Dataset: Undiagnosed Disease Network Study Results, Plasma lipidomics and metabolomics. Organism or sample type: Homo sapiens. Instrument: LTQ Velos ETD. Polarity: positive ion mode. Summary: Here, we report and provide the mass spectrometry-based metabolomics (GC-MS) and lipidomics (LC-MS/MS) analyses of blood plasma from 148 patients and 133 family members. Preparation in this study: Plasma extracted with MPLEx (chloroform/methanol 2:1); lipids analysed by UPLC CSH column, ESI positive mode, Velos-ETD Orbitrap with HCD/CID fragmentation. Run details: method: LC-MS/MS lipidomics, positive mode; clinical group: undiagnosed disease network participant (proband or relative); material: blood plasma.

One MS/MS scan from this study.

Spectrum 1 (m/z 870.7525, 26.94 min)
{"masses": [259.204, 313.300, 339.322, 549.496, 571.489, 573.488, 575.500, 577.517, 597.491, 599.516, 601.589, 603.542, 835.689, 853.695], "heights": [3, 3, 3, 12, 16, 14, 42, 45, 35, 4, 4, 3, 10, 100], "annotation": ["", "", "", "", "", "C37H65O4+", "", "C37H69O4+", "", "", "", "", "", ""]}

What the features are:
1 (870.7525): Lipid: TG 52:5 (C55H96O6, [M+NH4]+). Only the total of carbons and double bonds is known.
